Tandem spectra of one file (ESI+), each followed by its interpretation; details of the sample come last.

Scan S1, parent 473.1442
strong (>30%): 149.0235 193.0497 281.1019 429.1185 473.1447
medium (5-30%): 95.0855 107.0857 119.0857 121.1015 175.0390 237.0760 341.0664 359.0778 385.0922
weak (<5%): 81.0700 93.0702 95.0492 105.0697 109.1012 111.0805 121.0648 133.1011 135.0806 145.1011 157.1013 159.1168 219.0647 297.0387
The ion is C24H25O10+. Class: Carboxylic acids and derivatives. Observed at 9.3 min.
Annotated peaks: m/z 473.1447 C24H25O10+ precursor; m/z 429.1185 C22H21O9+ (C2H4O lost); m/z 385.0922 C20H17O8+ (C4H8O2 lost); m/z 341.0664 C18H13O7+ (C6H12O3 lost); m/z 297.0387 C16H9O6+ (C8H16O4 lost); m/z 281.1019 C14H17O6+ (C10H8O4 lost); m/z 237.0760 C12H13O5+; m/z 219.0647 C12H11O4+; m/z 193.0497 C10H9O4+; m/z 175.0390 C10H7O3+; m/z 159.1168 C12H15+; m/z 157.1013 C12H13+; m/z 149.0235 C8H5O3+; m/z 145.1011 C11H13+; m/z 135.0806 C9H11O+; m/z 133.1011 C10H13+; m/z 121.1015 C9H13+; m/z 121.0648 C8H9O+; m/z 119.0857 C9H11+; m/z 111.0805 C7H11O+; m/z 109.1012 C8H13+; m/z 107.0857 C8H11+; m/z 105.0697 C8H9+; m/z 95.0855 C7H11+; m/z 95.0492 C6H7O+; m/z 93.0702 C7H9+; m/z 81.0700 C6H9+

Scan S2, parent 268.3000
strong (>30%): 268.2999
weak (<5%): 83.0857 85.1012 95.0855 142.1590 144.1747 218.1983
C18H38N+; most likely C18H37N as [M+H]+. No structure assigned. Class: Organonitrogen compounds. Observed at 9.7 min.
Possible structures for C18H37N [M+H]+ (probability): Oleylamine, CCCCCCCCC=CCCCCCCCCN 0.14; N-[(E)-non-4-enyl]nonan-1-amine, CCCCC=CCCCNCCCCCCCCC 0.03; none of these 0.83
Annotated peaks: m/z 268.2999 C18H38N+ precursor; m/z 144.1747 C9H22N+ (C9H16 lost); m/z 142.1590 C9H20N+ (C9H18 lost); m/z 95.0855 C7H11+ (C11H27N lost); m/z 85.1012 C6H13+ (C12H25N lost); m/z 83.0857 C6H11+ (C12H27N lost)

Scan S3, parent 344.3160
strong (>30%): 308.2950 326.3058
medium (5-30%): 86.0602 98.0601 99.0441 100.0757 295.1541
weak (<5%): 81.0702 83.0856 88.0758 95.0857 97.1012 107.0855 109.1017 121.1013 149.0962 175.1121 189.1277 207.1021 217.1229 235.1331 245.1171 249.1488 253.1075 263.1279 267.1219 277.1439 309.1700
C20H42NO3+; most likely C20H41NO3 as [M+H]+. No structure assigned. Observed at 9.0 min.
Annotated peaks: m/z 326.3058 C20H40NO2+ (H2O lost); m/z 308.2950 C20H38NO+ (2 H2O lost); m/z 100.0757 C5H10NO+; m/z 99.0441 C5H7O2+; m/z 98.0601 C5H8NO+; m/z 86.0602 C4H8NO+

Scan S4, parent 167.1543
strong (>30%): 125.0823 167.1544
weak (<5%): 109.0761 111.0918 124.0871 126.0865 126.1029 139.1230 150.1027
Unknown. Observed at 11.7 min.

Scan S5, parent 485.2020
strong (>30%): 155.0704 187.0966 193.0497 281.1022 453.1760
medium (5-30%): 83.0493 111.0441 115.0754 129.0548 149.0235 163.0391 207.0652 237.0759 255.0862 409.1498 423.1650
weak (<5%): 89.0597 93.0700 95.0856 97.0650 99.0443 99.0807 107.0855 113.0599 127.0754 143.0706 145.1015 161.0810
C23H33O11+; most likely C23H32O11 as [M+H]+. No structure assigned. Observed at 8.1 min.
Annotated peaks: m/z 453.1760 C22H29O10+ (CH4O lost); m/z 423.1650 C21H27O9+ (C2H6O2 lost); m/z 409.1498 C20H25O9+ (C3H8O2 lost); m/z 281.1022 C14H17O6+; m/z 255.0862 C12H15O6+; m/z 237.0759 C12H13O5+; m/z 207.0652 C11H11O4+; m/z 193.0497 C10H9O4+; m/z 187.0966 C9H15O4+; m/z 163.0391 C9H7O3+; m/z 155.0704 C8H11O3+; m/z 149.0235 C8H5O3+; m/z 129.0548 C6H9O3+; m/z 115.0754 C6H11O2+; m/z 111.0441 C6H7O2+; m/z 83.0493 C5H7O+

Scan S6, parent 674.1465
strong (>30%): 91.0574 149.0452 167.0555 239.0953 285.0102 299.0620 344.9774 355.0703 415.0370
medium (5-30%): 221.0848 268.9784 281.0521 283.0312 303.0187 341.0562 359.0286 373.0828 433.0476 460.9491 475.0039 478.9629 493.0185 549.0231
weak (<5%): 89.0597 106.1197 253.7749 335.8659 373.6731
No confident match or formula. Observed at 11.8 min.

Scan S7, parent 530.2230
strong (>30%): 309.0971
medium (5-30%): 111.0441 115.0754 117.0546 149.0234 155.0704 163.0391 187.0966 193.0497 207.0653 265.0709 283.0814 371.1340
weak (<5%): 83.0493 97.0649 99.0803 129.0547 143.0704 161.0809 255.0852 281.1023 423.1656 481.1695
C24H36NO12+; most likely C24H32O12 as [M+NH4]+. No structure assigned. Observed at 9.4 min.
Annotated peaks: m/z 371.1340 C17H23O9+ (C7H13NO3 lost); m/z 309.0971 C15H17O7+; m/z 283.0814 C13H15O7+; m/z 265.0709 C13H13O6+; m/z 207.0653 C11H11O4+; m/z 193.0497 C10H9O4+; m/z 187.0966 C9H15O4+; m/z 163.0391 C9H7O3+; m/z 155.0704 C8H11O3+; m/z 149.0234 C8H5O3+; m/z 143.0704 C7H11O3+; m/z 117.0546 C5H9O3+; m/z 115.0754 C6H11O2+; m/z 111.0441 C6H7O2+

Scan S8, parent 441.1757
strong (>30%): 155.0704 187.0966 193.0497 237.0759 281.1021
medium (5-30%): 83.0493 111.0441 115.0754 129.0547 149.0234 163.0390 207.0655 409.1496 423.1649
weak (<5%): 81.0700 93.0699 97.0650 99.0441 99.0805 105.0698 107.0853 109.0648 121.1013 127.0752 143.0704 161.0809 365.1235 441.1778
C21H29O10+; most likely C21H28O10 as [M+H]+. No structure assigned. Observed at 8.1 min.
Annotated peaks: m/z 441.1778 C21H29O10+ precursor; m/z 423.1649 C21H27O9+ (H2O lost); m/z 409.1496 C20H25O9+ (CH4O lost); m/z 281.1021 C14H17O6+ (C7H12O4 lost); m/z 237.0759 C12H13O5+; m/z 207.0655 C11H11O4+; m/z 193.0497 C10H9O4+; m/z 187.0966 C9H15O4+; m/z 163.0390 C9H7O3+; m/z 155.0704 C8H11O3+; m/z 149.0234 C8H5O3+; m/z 129.0547 C6H9O3+; m/z 115.0754 C6H11O2+; m/z 111.0441 C6H7O2+; m/z 83.0493 C5H7O+

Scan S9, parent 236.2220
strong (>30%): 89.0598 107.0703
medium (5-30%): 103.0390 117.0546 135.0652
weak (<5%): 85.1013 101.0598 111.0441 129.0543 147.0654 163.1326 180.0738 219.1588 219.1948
C12H30NO3+; most likely C12H26O3 as [M+NH4]+. No structure assigned. Observed at 9.6 min.
Possible structures for C12H26O3 [M+NH4]+ (probability): 2-(2-octoxyethoxy)ethanol, CCCCCCCCOCCOCCO 0.17; none of these 0.83
Annotated peaks: m/z 219.1948 C12H27O3+ (NH3 lost); m/z 107.0703 C4H11O3+ (C8H19N lost)

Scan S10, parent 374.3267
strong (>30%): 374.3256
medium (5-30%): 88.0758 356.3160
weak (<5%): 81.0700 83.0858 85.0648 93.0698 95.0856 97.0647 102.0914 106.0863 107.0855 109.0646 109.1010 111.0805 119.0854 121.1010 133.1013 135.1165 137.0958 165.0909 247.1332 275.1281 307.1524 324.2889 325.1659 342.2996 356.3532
The ion is C21H44NO4+. Observed at 9.0 min.
Annotated peaks: m/z 374.3256 C21H44NO4+ precursor; m/z 356.3160 C21H42NO3+ (H2O lost); m/z 324.2889 C20H38NO2+ (CH6O2 lost); m/z 133.1013 C10H13+; m/z 121.1010 C9H13+; m/z 109.1010 C8H13+; m/z 109.0646 C7H9O+; m/z 107.0855 C8H11+; m/z 95.0856 C7H11+; m/z 83.0858 C6H11+; m/z 81.0700 C6H9+

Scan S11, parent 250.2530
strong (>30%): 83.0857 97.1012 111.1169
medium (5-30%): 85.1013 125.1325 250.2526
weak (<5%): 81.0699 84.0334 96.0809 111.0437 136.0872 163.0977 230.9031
The ion is C17H32N+. Observed at 12.0 min.
Annotated peaks: m/z 250.2526 C17H32N+ precursor; m/z 125.1325 C9H17+ (C8H15N lost); m/z 111.1169 C8H15+ (C9H17N lost); m/z 97.1012 C7H13+ (C10H19N lost); m/z 85.1013 C6H13+ (C11H19N lost); m/z 83.0857 C6H11+ (C11H21N lost)

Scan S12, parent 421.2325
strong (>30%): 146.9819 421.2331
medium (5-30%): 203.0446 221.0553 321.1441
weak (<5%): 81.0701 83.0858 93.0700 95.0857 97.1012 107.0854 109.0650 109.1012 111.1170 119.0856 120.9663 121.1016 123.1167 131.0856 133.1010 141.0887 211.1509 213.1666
C18H39NaO7P+; most likely C18H39O7P as [M+Na]+. No structure assigned. Class: Organic phosphoric acids and derivatives. Observed at 10.5 min.
Possible structures for C18H39O7P [M+Na]+ (probability): Tri(butoxyethyl)phosphate, CCCCOCCOP(=O)(OCCOCCCC)OCCOCCCC 0.17; none of these 0.83
Annotated peaks: m/z 421.2331 C18H39NaO7P+ precursor; m/z 321.1441 C12H27NaO6P+ (C6H12O lost); m/z 221.0553 C6H15NaO5P+; m/z 203.0446 C6H13NaO4P+; m/z 146.9819 C2H5NaO4P+; m/z 141.0887 C6H14NaO2+; m/z 83.0858 C6H11+

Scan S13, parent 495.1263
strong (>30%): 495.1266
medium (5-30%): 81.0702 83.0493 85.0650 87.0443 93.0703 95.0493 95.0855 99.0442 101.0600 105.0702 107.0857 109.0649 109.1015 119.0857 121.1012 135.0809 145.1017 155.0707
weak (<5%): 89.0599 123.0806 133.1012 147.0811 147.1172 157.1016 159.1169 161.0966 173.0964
C24H24NaO10+; most likely C24H24O10 as [M+Na]+. No structure assigned. This ion alone may not settle the call. Observed at 9.3 min.
Annotated peaks: m/z 495.1266 C24H24NaO10+ precursor; m/z 173.0964 C12H13O+; m/z 161.0966 C11H13O+; m/z 159.1169 C12H15+; m/z 157.1016 C12H13+; m/z 155.0707 C8H11O3+; m/z 147.1172 C11H15+; m/z 147.0811 C10H11O+; m/z 145.1017 C11H13+; m/z 135.0809 C9H11O+; m/z 133.1012 C10H13+; m/z 123.0806 C8H11O+; m/z 121.1012 C9H13+; m/z 119.0857 C9H11+; m/z 109.1015 C8H13+; m/z 109.0649 C7H9O+; m/z 107.0857 C8H11+; m/z 105.0702 C8H9+; m/z 101.0600 C5H9O2+; m/z 99.0442 C5H7O2+; m/z 95.0855 C7H11+; m/z 95.0493 C6H7O+; m/z 93.0703 C7H9+; m/z 89.0599 C4H9O2+; m/z 87.0443 C4H7O2+; m/z 85.0650 C5H9O+; m/z 83.0493 C5H7O+; m/z 81.0702 C6H9+

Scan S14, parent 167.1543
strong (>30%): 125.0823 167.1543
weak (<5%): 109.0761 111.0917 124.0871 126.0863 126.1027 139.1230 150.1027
Unknown. Observed at 11.8 min.

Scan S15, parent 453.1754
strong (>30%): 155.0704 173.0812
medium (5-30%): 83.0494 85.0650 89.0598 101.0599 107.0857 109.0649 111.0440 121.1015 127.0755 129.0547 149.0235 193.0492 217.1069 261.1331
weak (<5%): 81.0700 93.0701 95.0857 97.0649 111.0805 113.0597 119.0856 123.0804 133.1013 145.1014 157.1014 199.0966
Ion formula probably C22H29O10+. Class: Carboxylic acids and derivatives. Observed at 8.3 min.
Annotated peaks: m/z 261.1331 C12H21O6+ (C10H8O4 lost); m/z 217.1069 C10H17O5+; m/z 199.0966 C10H15O4+; m/z 193.0492 C10H9O4+; m/z 173.0812 C8H13O4+; m/z 157.1014 C12H13+; m/z 155.0704 C8H11O3+; m/z 149.0235 C8H5O3+; m/z 145.1014 C11H13+; m/z 133.1013 C10H13+; m/z 129.0547 C6H9O3+; m/z 127.0755 C7H11O2+; m/z 123.0804 C8H11O+; m/z 121.1015 C9H13+; m/z 119.0856 C9H11+; m/z 113.0597 C6H9O2+; m/z 111.0805 C7H11O+; m/z 111.0440 C6H7O2+; m/z 109.0649 C7H9O+; m/z 107.0857 C8H11+; m/z 101.0599 C5H9O2+; m/z 97.0649 C6H9O+; m/z 95.0857 C7H11+; m/z 93.0701 C7H9+; m/z 89.0598 C4H9O2+; m/z 85.0650 C5H9O+; m/z 83.0494 C5H7O+; m/z 81.0700 C6H9+

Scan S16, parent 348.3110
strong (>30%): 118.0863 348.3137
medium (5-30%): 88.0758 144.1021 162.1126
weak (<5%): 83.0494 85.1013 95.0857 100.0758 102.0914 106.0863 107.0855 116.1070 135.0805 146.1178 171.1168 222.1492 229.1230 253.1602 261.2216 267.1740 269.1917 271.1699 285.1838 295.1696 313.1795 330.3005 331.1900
Unknown. Observed at 9.2 min.

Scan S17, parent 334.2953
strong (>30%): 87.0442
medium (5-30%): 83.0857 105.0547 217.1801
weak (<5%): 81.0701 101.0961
The ion is C18H40NO4+. Observed at 11.1 min.
Annotated peaks: m/z 217.1801 C12H25O3+ (C6H15NO lost); m/z 105.0547 C4H9O3+; m/z 87.0442 C4H7O2+; m/z 83.0857 C6H11+

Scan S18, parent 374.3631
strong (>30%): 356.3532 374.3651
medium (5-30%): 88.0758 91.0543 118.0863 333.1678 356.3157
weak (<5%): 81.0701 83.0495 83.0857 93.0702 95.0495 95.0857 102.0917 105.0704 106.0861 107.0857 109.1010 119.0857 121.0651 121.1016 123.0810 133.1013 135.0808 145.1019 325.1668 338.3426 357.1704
C22H48NO3+; most likely C22H47NO3 as [M+H]+. No structure assigned. Observed at 9.4 min.
Annotated peaks: m/z 374.3651 C22H48NO3+ precursor; m/z 356.3532 C22H46NO2+ (H2O lost); m/z 338.3426 C22H44NO+ (2 H2O lost); m/z 133.1013 C10H13+; m/z 123.0810 C8H11O+; m/z 121.1016 C9H13+; m/z 119.0857 C9H11+; m/z 118.0863 C5H12NO2+; m/z 109.1010 C8H13+; m/z 107.0857 C8H11+; m/z 106.0861 C4H12NO2+; m/z 105.0704 C8H9+; m/z 102.0917 C5H12NO+; m/z 95.0857 C7H11+; m/z 95.0495 C6H7O+; m/z 93.0702 C7H9+; m/z 91.0543 C7H7+; m/z 88.0758 C4H10NO+; m/z 83.0857 C6H11+; m/z 83.0495 C5H7O+; m/z 81.0701 C6H9+

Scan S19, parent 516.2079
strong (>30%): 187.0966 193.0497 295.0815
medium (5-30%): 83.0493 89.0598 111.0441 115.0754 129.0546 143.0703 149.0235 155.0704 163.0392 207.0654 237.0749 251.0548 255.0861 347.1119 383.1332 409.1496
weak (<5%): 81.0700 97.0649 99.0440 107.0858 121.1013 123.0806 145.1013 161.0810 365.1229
C23H34NO12+; most likely C23H30O12 as [M+NH4]+. No structure assigned. Observed at 8.3 min.
Annotated peaks: m/z 409.1496 C20H25O9+ (C3H9NO3 lost); m/z 383.1332 C18H23O9+ (C5H11NO3 lost); m/z 365.1229 C18H21O8+ (C5H13NO4 lost); m/z 295.0815 C14H15O7+; m/z 255.0861 C12H15O6+; m/z 251.0548 C12H11O6+; m/z 207.0654 C11H11O4+; m/z 193.0497 C10H9O4+; m/z 187.0966 C9H15O4+; m/z 163.0392 C9H7O3+; m/z 161.0810 C7H13O4+; m/z 155.0704 C8H11O3+; m/z 149.0235 C8H5O3+; m/z 143.0703 C7H11O3+; m/z 129.0546 C6H9O3+; m/z 115.0754 C6H11O2+; m/z 111.0441 C6H7O2+; m/z 89.0598 C4H9O2+; m/z 83.0493 C5H7O+

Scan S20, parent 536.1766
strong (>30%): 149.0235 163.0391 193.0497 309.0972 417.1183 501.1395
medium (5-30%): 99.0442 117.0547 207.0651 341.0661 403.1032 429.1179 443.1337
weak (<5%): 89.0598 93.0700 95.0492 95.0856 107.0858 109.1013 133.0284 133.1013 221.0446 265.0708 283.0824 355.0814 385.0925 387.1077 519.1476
C25H30NO12+; most likely C25H26O12 as [M+NH4]+. No structure assigned. Observed at 8.7 min.
Annotated peaks: m/z 501.1395 C25H25O11+ (H2O + NH3 lost); m/z 443.1337 C23H23O9+ (C2H7NO3 lost); m/z 429.1179 C22H21O9+ (C3H9NO3 lost); m/z 417.1183 C21H21O9+ (C4H9NO3 lost); m/z 403.1032 C20H19O9+ (C5H11NO3 lost); m/z 355.0814 C19H15O7+ (C6H15NO5 lost); m/z 341.0661 C18H13O7+ (C7H17NO5 lost); m/z 309.0972 C15H17O7+; m/z 207.0651 C11H11O4+; m/z 193.0497 C10H9O4+; m/z 163.0391 C9H7O3+; m/z 149.0235 C8H5O3+; m/z 117.0547 C5H9O3+; m/z 99.0442 C5H7O2+

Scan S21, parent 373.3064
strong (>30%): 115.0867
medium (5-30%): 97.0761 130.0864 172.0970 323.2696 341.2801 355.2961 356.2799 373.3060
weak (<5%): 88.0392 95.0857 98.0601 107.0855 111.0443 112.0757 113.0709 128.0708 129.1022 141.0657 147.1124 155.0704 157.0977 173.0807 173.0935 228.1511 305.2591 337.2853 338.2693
C20H41N2O4+; most likely C20H40N2O4 as [M+H]+. No structure assigned. Class: Carboxylic acids and derivatives. Observed at 8.7 min.
Possible structures for C20H40N2O4 [M+H]+ (probability): CCCCCCCCCCCCC(O)CC(=O)NC(CCCN)C(=O)O (in silico) 0.06; none of these 0.94
Annotated peaks: m/z 373.3060 C20H41N2O4+ precursor; m/z 356.2799 C20H38NO4+ (NH3 lost); m/z 355.2961 C20H39N2O3+ (H2O lost); m/z 341.2801 C19H37N2O3+ (CH4O lost); m/z 323.2696 C19H35N2O2+ (CH6O2 lost); m/z 305.2591 C19H33N2O+ (CH8O3 lost); m/z 173.0807 C8H13O4+; m/z 172.0970 C8H14NO3+; m/z 130.0864 C6H12NO2+; m/z 115.0867 C5H11N2O+; m/z 97.0761 C5H9N2+

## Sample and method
Source given for the study: environmental samples
Mass spectrometer: Q Exactive
Study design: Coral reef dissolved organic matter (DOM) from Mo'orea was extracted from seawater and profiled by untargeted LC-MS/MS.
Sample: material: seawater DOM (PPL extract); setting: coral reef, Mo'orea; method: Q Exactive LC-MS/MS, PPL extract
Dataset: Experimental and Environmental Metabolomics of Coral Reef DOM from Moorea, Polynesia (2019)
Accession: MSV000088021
